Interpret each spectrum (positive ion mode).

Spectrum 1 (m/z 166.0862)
103.054 16 C8H7+
120.081 100 C8H10N+
Interpretation: Putatively Phenylalanine (C9H11NO2, [M+H]+): NC(Cc1ccccc1)C(=O)O Stereochemistry is not determined. Compound class: Organic acids and derivatives / Carboxylic acids and derivatives. Energy setting: 27.5.

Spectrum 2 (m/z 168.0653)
67.054 6 C5H7+
94.065 20 C6H8N+
106.065 6 C7H8N+
122.060 13 C7H8NO+
150.055 100 C8H8NO2+
168.065 7 C8H10NO3+ precursor
Interpretation: Ion C8H10NO3+, likely [M+H]+ of C8H9NO3; structure open. Likely class: Pyridines and derivatives. (p = 1.00). Energy setting: 27.5.
Chance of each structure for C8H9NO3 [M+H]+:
  Pyridoxal, Cc1ncc(CO)c(C=O)c1O (15%)
  something else (85%)

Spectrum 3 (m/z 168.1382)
55.055 100 C4H7+
69.033 5 C4H5O+
70.065 5 C4H8N+
81.070 4 C6H9+
83.085 28 C6H11+
98.060 10 C5H8NO+
98.096 10 C6H12N+
100.112 22 C6H14N+
126.091 9 C7H12NO+
168.138 6 C10H18NO+ precursor
Interpretation: Ion C10H18NO+, likely [M+H]+ of C10H17NO; structure open. (p = 0.96). Energy setting: 27.5.

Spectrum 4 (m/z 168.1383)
55.055 29 C4H7+
57.070 9 C4H9+
69.070 100 C5H9+
70.065 11 C4H8N+
83.049 8 C5H7O+
84.081 8 C5H10N+
86.096 46 C5H12N+
100.075 14 C5H10NO+
112.076 16 C6H10NO+
168.138 32 C10H18NO+ precursor
Interpretation: Composition C10H18NO+; not identified further. (p = 1.00). Energy setting: 27.5.

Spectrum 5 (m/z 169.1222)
57.070 14 C4H9+
67.054 19 C5H7+
109.101 81 C8H13+
111.044 17 C6H7O2+
111.080 100 C7H11O+
126.031 13
127.111 89 C8H15O+
141.054 24
152.034 17
169.122 17 C10H17O2+ precursor
Interpretation: Composition C10H17O2+; not identified further. (p = 1.00). Energy setting: 27.5.

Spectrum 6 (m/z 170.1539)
57.070 70 C4H9+
69.070 64 C5H9+
84.044 9 C4H6NO+
85.065 57 C5H9O+
86.096 100 C5H12N+
102.091 30 C5H12NO+
114.091 6 C6H12NO+
170.154 20 C10H20NO+ precursor
Interpretation: Composition C10H20NO+; not identified further. (p = 1.00). Energy setting: 27.5.

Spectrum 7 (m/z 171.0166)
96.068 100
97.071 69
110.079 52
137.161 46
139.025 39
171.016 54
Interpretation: No annotation. Energy setting: 27.5.

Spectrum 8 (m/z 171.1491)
55.055 25 C4H7+
72.044 100 C3H6NO+
83.085 27 C6H11+
89.071 57 C3H9N2O+
171.149 50 C9H19N2O+ precursor
Interpretation: Ion C9H19N2O+, likely [M+H]+ of C9H18N2O; structure open. (p = 0.90). Energy setting: 27.5.
Chance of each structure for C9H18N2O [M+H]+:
  3-Cyclohexyl-1,1-dimethylurea, CN(C)C(=O)NC1CCCCC1 (28%)
  something else (72%)

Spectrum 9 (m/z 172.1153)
57.070 100 C4H9+
59.990 27 CH2NS+
116.053 12 C5H10NS+
Interpretation: Ion C9H18NS+, likely [M+H]+ of C9H17NS; structure open. (p = 0.96). Energy setting: 27.5.
Chance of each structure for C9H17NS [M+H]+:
  1-isothiocyanato-2,4,4-trimethylpentane, CC(CN=C=S)CC(C)(C)C (12%)
  1-isothiocyanatooctane, CCCCCCCCN=C=S (11%)
  CC(C)CCCCCN=C=S (in silico) (9%)
  1-isothiocyanato-2-methylheptane, CCCCCC(C)CN=C=S (3%)
  something else (65%)

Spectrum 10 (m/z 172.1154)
57.070 100 C4H9+
59.990 30 CH2NS+
67.054 17 C5H7+
81.070 4 C6H9+
109.101 11 C8H13+
116.053 16 C5H10NS+
126.091 18
Interpretation: Ion C9H18NS+, likely [M+H]+ of C9H17NS; structure open. (p = 0.95). Energy setting: 27.5.
Chance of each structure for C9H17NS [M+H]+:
  1-isothiocyanato-2,4,4-trimethylpentane, CC(CN=C=S)CC(C)(C)C (12%)
  1-isothiocyanatooctane, CCCCCCCCN=C=S (11%)
  CC(C)CCCCCN=C=S (in silico) (9%)
  1-isothiocyanato-2-methylheptane, CCCCCC(C)CN=C=S (3%)
  something else (65%)

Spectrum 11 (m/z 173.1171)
55.055 17 C4H7+
56.965 5
67.054 100 C5H7+
72.937 7
81.070 18 C6H9+
83.085 9 C6H11+
86.096 5
91.054 5 C7H7+
109.101 54 C8H13+
173.117 6 C9H17O3+ precursor
Interpretation: Ion C9H17O3+, likely [M+H]+ of C9H16O3; structure open. (p = 0.95). Energy setting: 27.5.
Chance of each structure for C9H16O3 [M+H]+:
  FA 9:1+1O, O=CCCCCCCCC(=O)O (14%)
  something else (86%)

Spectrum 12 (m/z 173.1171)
55.054 17 C4H7+
57.034 4 C3H5O+
59.049 8 C3H7O+
67.054 100 C5H7+
81.070 17 C6H9+
83.085 8 C6H11+
86.096 5
91.054 5 C7H7+
109.101 48 C8H13+
173.117 5 C9H17O3+ precursor
Interpretation: Ion C9H17O3+, likely [M+H]+ of C9H16O3; structure open. (p = 0.96). Energy setting: 27.5.
Chance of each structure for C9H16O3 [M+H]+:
  FA 9:1+1O, O=CCCCCCCCC(=O)O (14%)
  something else (86%)

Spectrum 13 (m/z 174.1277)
106.065 6 C7H8N+
117.057 5 C8H7N+•
118.065 19 C8H8N+
131.073 5 C9H9N+•
132.081 42 C9H10N+
144.081 15 C10H10N+
145.089 14 C10H11N+•
158.096 10 C11H12N+
159.104 14 C11H13N+•
174.127 100 C12H16N+ precursor
Interpretation: Neutral formula C12H15N ([M+H]+); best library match 2,2,4-Trimethyl-1,2-dihydroquinoline, SMILES CC1=CC(C)(C)Nc2ccccc21. No standard was run, so an isomer is possible. Belongs to Organoheterocyclic compounds / Quinolines and derivatives. Energy setting: 27.5.

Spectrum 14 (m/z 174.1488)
55.054 25 C4H7+
69.070 53 C5H9+
81.070 11 C6H9+
93.070 18 C7H9+
95.085 13 C7H11+
97.101 16 C7H13+
146.060 24
150.969 13
156.138 100 C9H18NO+
174.149 41 C9H20NO2+ precursor
Interpretation: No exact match. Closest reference: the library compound, CCCC(C)CC(CN)CC(=O)O ([M+H]+ 188.1645), shifted by -14.0157 (-CH2). Ion C9H20NO2+, neutral C9H19NO2. Treat the relationship as a lead only. Energy setting: 27.5.

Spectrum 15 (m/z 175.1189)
60.056 28
70.065 100 C4H8N+
72.081 4 C4H10N+
84.081 5
116.070 20 C5H10NO2+
130.097 11 C5H12N3O+
158.092 5 C6H12N3O2+
175.119 20 C6H15N4O2+ precursor
Interpretation: [M+H]+, C6H14N4O2, N=C(N)NCCCC(N)C(=O)O, Arginine [level 2]. (Organic acids and derivatives / Carboxylic acids and derivatives). Energy setting: 27.5.

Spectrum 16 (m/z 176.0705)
56.965 5
98.975 26
103.054 5 C8H7+
116.986 31
130.065 100 C9H8N+
134.996 29
153.007 7
Interpretation: Ion C10H10NO2+, likely [M+H]+ of C10H9NO2; structure open. (p = 1.00). Energy setting: 27.5.
Chance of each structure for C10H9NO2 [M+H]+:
  Indole-3-acetic acid, O=C(O)Cc1c[nH]c2ccccc12 (45%)
  something else (55%)

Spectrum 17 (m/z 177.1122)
57.070 100 C4H9+
85.065 32 C5H9O+
89.038 11 C7H5+
98.975 13
116.986 17
117.033 18
134.996 19
145.028 15
150.091 8
159.101 6 C8H15O3+
Interpretation: Ion C8H17O4+, likely [M+H]+ of C8H16O4; structure open. (p = 0.99). Energy setting: 27.5.
Chance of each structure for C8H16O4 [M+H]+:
  1,3-dihydroxypropan-2-yl 3-methylbutanoate, CC(C)CC(=O)OC(CO)CO (28%)
  pentanoic acid 2,3-dihydroxy-propyl ester, CCCCC(=O)OCC(O)CO (17%)
  3-(3-methylbutyryl)-glycerol, CC(C)CC(=O)OCC(O)CO (8%)
  something else (47%)

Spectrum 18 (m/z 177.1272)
67.054 41 C5H7+
79.054 50 C6H7+
81.070 45 C6H9+
91.054 60 C7H7+
93.070 63 C7H9+
117.033 35
131.085 39 C10H11+
133.101 45 C10H13+
159.117 48 C12H15+
177.127 100 C12H17O+ precursor
Interpretation: Composition C12H17O+; not identified further. (p = 1.00). Energy setting: 27.5.

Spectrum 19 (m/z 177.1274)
67.054 46 C5H7+
79.054 52 C6H7+
81.070 45 C6H9+
91.054 68 C7H7+
93.070 62 C7H9+
117.070 40 C9H9+
131.085 49 C10H11+
133.101 51 C10H13+
159.116 58 C12H15+
177.127 100 C12H17O+ precursor
Interpretation: Composition C12H17O+; not identified further. (p = 1.00). Energy setting: 27.5.

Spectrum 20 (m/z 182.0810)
91.054 62 C7H7+
95.049 26 C6H7O+
119.049 62 C8H7O+
123.044 59 C7H7O2+
136.075 100 C8H10NO+
147.044 15 C9H7O2+
165.054 23 C9H9O3+
Interpretation: C9H11NO3, seen as [M+H]+. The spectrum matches Tyrosine, c1(O)ccc(CC(N)C(=O)O)cc1 (MSI level 2). Isomers are not excluded. Belongs to Organic acids and derivatives / Carboxylic acids and derivatives. Energy setting: 27.5.

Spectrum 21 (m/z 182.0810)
91.054 59 C7H7+
95.049 25 C6H7O+
119.049 53 C8H7O+
123.044 68 C7H7O2+
136.075 100 C8H10NO+
147.044 16 C9H7O2+
165.054 27 C9H9O3+
Interpretation: Tyrosine, C9H11NO3, [M+H]+, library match (level 2). SMILES NC(Cc1ccc(O)cc1)C(=O)O. Compound class: Organic acids and derivatives / Carboxylic acids and derivatives. Energy setting: 27.5.

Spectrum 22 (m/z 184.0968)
110.060 10 C6H8NO+
119.019 47
120.979 8
124.075 100 C7H10NO+
137.029 35
138.091 25 C8H12NO+
138.989 12
142.035 8
166.086 14 C9H12NO2+
184.097 24 C9H14NO3+ precursor
Interpretation: Composition C9H14NO3+; not identified further. (p = 0.98). Energy setting: 27.5.

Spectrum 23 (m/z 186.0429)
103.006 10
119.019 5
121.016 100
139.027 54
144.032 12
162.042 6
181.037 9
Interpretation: No confident match or formula. Energy setting: 27.5.

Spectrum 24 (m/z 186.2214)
57.070 100 C4H9+
71.085 44 C5H11+
85.101 10 C6H13+
126.055 5
186.221 38 C12H28N+ precursor
Interpretation: Composition C12H28N+; not identified further. Likely class: Organonitrogen compounds. (p = 1.00). Energy setting: 27.5.

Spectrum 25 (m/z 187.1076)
55.018 14 C3H3O+
55.054 14 C4H7+
56.965 12
81.070 43 C6H9+
83.085 24 C6H11+
98.096 37 C6H12N+
113.000 32
126.091 51 C7H12NO+
169.097 100 C8H13N2O2+
187.108 14 C8H15N2O3+ precursor
Interpretation: Ion C8H15N2O3+, likely [M+H]+ of C8H14N2O3; structure open. (p = 0.86). Energy setting: 27.5.
Chance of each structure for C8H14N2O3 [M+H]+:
  4-(5-methyl-2-oxoimidazolidin-4-yl)butanoic acid, CC1NC(=O)NC1CCCC(=O)O (35%)
  5-(2-oxoimidazolidin-4-yl)pentanoic acid, O=C(O)CCCCC1CNC(=O)N1 (4%)
  something else (61%)

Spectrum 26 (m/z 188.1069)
145.088 100 C10H11N+•
160.112 6 C11H14N+
173.083 91 C11H11NO+•
188.107 99 C12H14NO+ precursor
Interpretation: Composition C12H14NO+; not identified further. (p = 0.99). Energy setting: 27.5.

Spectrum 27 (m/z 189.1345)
57.045 10 C2H5N2+
70.065 100 C4H8N+
72.081 7 C4H10N+
74.071 25
84.081 19 C5H10N+
115.087 4 C5H11N2O+
116.070 26 C5H10NO2+
144.113 12 C6H14N3O+
172.108 4 C7H14N3O2+
189.134 23 C7H17N4O2+ precursor
Interpretation: Ion C7H17N4O2+, likely [M+H]+ of C7H16N4O2; structure open. Likely class: Carboxylic acids and derivatives. (p = 1.00). Energy setting: 27.5.
Chance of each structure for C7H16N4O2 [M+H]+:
  N(5)-methyl-arginine, CN(CCCC(N)C(=O)O)C(=N)N (11%)
  something else (89%)

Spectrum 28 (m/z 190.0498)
162.055 100 C9H8NO2+
190.049 20 C10H8NO3+ precursor
Interpretation: Ion C10H8NO3+, likely [M+H]+ of C10H7NO3; structure open. (p = 0.90). Energy setting: 27.5.
Chance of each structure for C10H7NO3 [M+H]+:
  Kynurenic acid, O=C(O)c1cc(=O)c2ccccc2[nH]1 (43%)
  (8-hydroxyquinolin-2-yl) formate, O=COc1ccc2cccc(O)c2n1 (14%)
  (4-oxo-1H-quinolin-2-yl) formate, O=COc1cc(=O)c2ccccc2[nH]1 (5%)
  something else (38%)

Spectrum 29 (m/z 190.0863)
56.965 20
72.081 39
118.065 15 C8H8N+
130.065 100 C9H8N+
144.044 65 C9H6NO+
144.081 74 C10H10N+
144.102 12
162.055 13 C9H8NO2+
167.022 12
172.076 14 C11H10NO+
Interpretation: Ion C11H12NO2+, likely [M+H]+ of C11H11NO2; structure open. (p = 0.81). Energy setting: 27.5.

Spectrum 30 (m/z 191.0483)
58.995 5 C2H3S+
76.021 9 C2H6NS+
76.039 5 C2H6NO2+
88.021 100 C3H6NS+
191.048 5 C6H11N2O3S+ precursor
Interpretation: Ion C6H11N2O3S+, likely [M+H]+ of C6H10N2O3S; structure open. Likely class: Carboxylic acids and derivatives. (p = 1.00). Energy setting: 27.5.
Chance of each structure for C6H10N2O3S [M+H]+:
  2-[[(4R)-1,3-thiazolidine-4-carbonyl]amino]acetic acid, O=C(O)CNC(=O)C1CSCN1 (in silico) (19%)
  something else (81%)

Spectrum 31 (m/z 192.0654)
118.065 4 C8H8N+
128.049 9 C9H6N+
132.044 11 C8H6NO+
146.060 100 C9H8NO+
174.055 9 C10H8NO2+
Interpretation: Ion C10H10NO3+, likely [M+H]+ of C10H9NO3; structure open. (p = 0.98). Energy setting: 27.5.
Chance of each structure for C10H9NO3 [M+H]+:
  (2-oxo-2,3-dihydro-1H-indol-3-yl)acetic acid, O=C(O)CC1C(O)=Nc2ccccc21 (26%)
  5-hydroxyindole-3-acetic acid, O=C(O)Cc1c[nH]c2ccc(O)cc12 (4%)
  something else (70%)

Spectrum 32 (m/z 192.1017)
91.054 13 C7H7+
119.049 42 C8H7O+
121.065 6 C8H9O+
146.060 5 C9H8NO+
147.044 100 C9H7O2+
192.102 20 C11H14NO2+ precursor
Interpretation: Composition C11H14NO2+; not identified further. (p = 1.00). Energy setting: 27.5.

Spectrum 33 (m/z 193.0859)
56.965 15
91.054 47 C7H7+
105.070 59 C8H9+
119.085 25 C9H11+
131.085 11 C10H11+
133.064 14 C9H9O+
133.101 100
147.063 15
177.022 11
193.086 71 C11H13O3+ precursor
Interpretation: Composition C11H13O3+; not identified further. (p = 1.00). Energy setting: 27.5.

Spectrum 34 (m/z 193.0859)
56.965 15
91.054 47 C7H7+
105.070 59 C8H9+
119.085 25 C9H11+
131.085 11 C10H11+
133.064 14 C9H9O+
133.101 100
147.063 15
177.022 11
193.086 71 C11H13O3+ precursor
Interpretation: Composition C11H13O3+; not identified further. (p = 1.00). Energy setting: 27.5.

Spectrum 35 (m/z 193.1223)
79.054 6 C6H7+
91.054 42 C7H7+
105.070 45 C8H9+
119.085 5 C9H11+
131.085 11 C10H11+
133.101 100 C10H13+
147.116 5 C11H15+
193.122 9 C12H17O2+ precursor
Interpretation: Composition C12H17O2+; not identified further. (p = 1.00). Energy setting: 27.5.

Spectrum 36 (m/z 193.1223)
55.055 5 C4H7+
79.054 4 C6H7+
91.054 34 C7H7+
105.070 41 C8H9+
131.085 9 C10H11+
133.101 100 C10H13+
147.117 6 C11H15+
193.122 8 C12H17O2+ precursor
Interpretation: Composition C12H17O2+; not identified further. (p = 1.00). Energy setting: 27.5.

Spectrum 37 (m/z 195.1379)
57.070 13 C4H9+
69.070 11 C5H9+
79.054 100 C6H7+
83.049 32 C5H7O+
91.054 15 C7H7+
93.070 81 C7H9+
97.065 14 C6H9O+
107.085 30 C8H11+
125.059 14 C7H9O2+
135.117 57 C10H15+
Interpretation: Composition C12H19O2+; not identified further. (p = 1.00). Energy setting: 27.5.

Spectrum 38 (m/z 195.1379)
55.054 23 C4H7+
67.054 75 C5H7+
69.070 22 C5H9+
79.054 50 C6H7+
81.070 100 C6H9+
91.054 29 C7H7+
93.070 54 C7H9+
95.085 25 C7H11+
107.085 24 C8H11+
133.101 15 C10H13+
Interpretation: Composition C12H19O2+; not identified further. (p = 1.00). Energy setting: 27.5.

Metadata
Organism listed for the study: Zea mays
Mass spectrometer: Q Exactive
Title: Reference metabolome of Zea mays, several tissues, redundant spectra removed
